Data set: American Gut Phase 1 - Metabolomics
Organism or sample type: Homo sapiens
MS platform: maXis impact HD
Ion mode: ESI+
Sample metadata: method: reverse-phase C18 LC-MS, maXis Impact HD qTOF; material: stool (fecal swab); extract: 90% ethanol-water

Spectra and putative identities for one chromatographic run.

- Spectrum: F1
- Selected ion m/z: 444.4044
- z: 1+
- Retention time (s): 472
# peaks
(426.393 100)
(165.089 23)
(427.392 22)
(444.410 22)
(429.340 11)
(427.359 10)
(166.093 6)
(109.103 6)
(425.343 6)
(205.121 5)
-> Composition C26H54NO4+; not identified further. Estimated probability 0.91.
Peaks:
  m/z 426.393 C26H52NO3+ (H2O lost)

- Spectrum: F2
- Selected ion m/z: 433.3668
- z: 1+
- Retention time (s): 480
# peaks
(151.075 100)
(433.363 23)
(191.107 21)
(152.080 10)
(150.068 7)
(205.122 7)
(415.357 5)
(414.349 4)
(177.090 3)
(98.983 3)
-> Likely formula C28H48O3 ([M+H]+, ion C28H49O3+). Estimated probability 0.96.
Peaks:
  m/z 151.075 C9H11O2+
  m/z 191.107 C12H15O2+
  m/z 205.122 C13H17O2+
  m/z 415.357 C28H47O2+ (H2O lost)
  m/z 433.363 C28H49O3+ precursor
Possible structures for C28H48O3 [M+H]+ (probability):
  13'-Hydroxy-gamma-tocopherol, Cc1c(O)cc2c(c1C)OC(C)(CCCC(C)CCCC(C)CCCC(C)CO)CC2 0.30
  Cc1cc(O)c(C)c2c1OC(C)(CCCC(C)CCCC(C)CCCC(C)CO)CC2 (in silico) 0.04
  none of these 0.66

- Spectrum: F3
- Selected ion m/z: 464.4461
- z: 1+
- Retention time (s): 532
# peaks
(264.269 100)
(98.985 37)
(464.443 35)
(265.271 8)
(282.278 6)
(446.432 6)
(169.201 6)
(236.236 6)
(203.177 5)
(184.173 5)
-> Composition C30H58NO2+; not identified further. Likely class: Sphingolipids. Estimated probability 0.92.
Peaks:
  m/z 264.269 C18H34N+
  m/z 282.278 C18H36NO+
  m/z 464.443 C30H58NO2+ precursor

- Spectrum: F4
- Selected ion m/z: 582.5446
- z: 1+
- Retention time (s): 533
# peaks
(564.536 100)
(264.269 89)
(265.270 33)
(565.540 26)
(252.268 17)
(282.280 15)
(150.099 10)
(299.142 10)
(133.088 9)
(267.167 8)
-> Likely formula C36H71NO4 ([M+H]+, ion C36H72NO4+). Estimated probability 0.95.
Peaks:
  m/z 252.268 C17H34N+
  m/z 264.269 C18H34N+
  m/z 282.280 C18H36NO+
  m/z 564.536 C36H70NO3+ (H2O lost)

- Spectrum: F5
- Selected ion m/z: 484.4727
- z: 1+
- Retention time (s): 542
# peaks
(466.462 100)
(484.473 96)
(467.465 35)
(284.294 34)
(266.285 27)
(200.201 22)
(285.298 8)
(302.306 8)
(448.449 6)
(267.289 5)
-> C30H61NO3, seen as [M+H]+: Cer 30:0;O2.
Peaks:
  m/z 200.201 C12H26NO+
  m/z 284.294 C18H38NO+
  m/z 302.306 C18H40NO2+
  m/z 448.449 C30H58NO+ (2 H2O lost)
  m/z 466.462 C30H60NO2+ (H2O lost)
  m/z 484.473 C30H62NO3+ precursor

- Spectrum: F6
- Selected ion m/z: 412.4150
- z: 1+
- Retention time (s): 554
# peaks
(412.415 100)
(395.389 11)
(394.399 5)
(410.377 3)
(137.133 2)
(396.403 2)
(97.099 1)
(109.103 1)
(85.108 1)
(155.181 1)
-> Composition C26H54NO2+; not identified further. Estimated probability 0.98.
Peaks:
  m/z 137.133 C10H17+
  m/z 395.389 C26H51O2+ (NH3 lost)
  m/z 412.415 C26H54NO2+ precursor

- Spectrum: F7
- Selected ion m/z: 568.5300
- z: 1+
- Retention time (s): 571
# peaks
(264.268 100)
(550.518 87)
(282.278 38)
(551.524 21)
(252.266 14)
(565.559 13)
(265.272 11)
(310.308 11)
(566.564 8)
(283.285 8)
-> Likely formula C35H69NO4 ([M+H]+, ion C35H70NO4+). Estimated probability 0.97.
Peaks:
  m/z 264.268 C18H34N+
  m/z 282.278 C18H36NO+
  m/z 550.518 C35H68NO3+ (H2O lost)

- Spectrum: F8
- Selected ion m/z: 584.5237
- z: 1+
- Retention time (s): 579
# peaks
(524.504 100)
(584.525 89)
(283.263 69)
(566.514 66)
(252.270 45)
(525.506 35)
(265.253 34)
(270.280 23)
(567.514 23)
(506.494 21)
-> Likely formula C35H69NO5 ([M+H]+, ion C35H70NO5+). Estimated probability 0.91.
Peaks:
  m/z 265.253 C18H33O+
  m/z 283.263 C18H35O2+
  m/z 506.494 C33H64NO2+ (C2H6O3 lost)
  m/z 524.504 C33H66NO3+ (C2H4O2 lost)
  m/z 566.514 C35H68NO4+ (H2O lost)
  m/z 584.525 C35H70NO5+ precursor

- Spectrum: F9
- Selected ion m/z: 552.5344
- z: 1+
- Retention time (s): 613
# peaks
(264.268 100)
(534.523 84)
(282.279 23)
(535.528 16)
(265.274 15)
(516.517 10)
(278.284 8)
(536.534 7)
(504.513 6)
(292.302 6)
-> ceramide; Cer 18:1;O2/17:0; C35H69NO3; [M+H]+. Double-bond positions are not determined.
Peaks:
  m/z 264.268 C18H34N+
  m/z 278.284 C19H36N+
  m/z 282.279 C18H36NO+
  m/z 504.513 C34H66NO+ (CH4O2 lost)
  m/z 534.523 C35H68NO2+ (H2O lost)
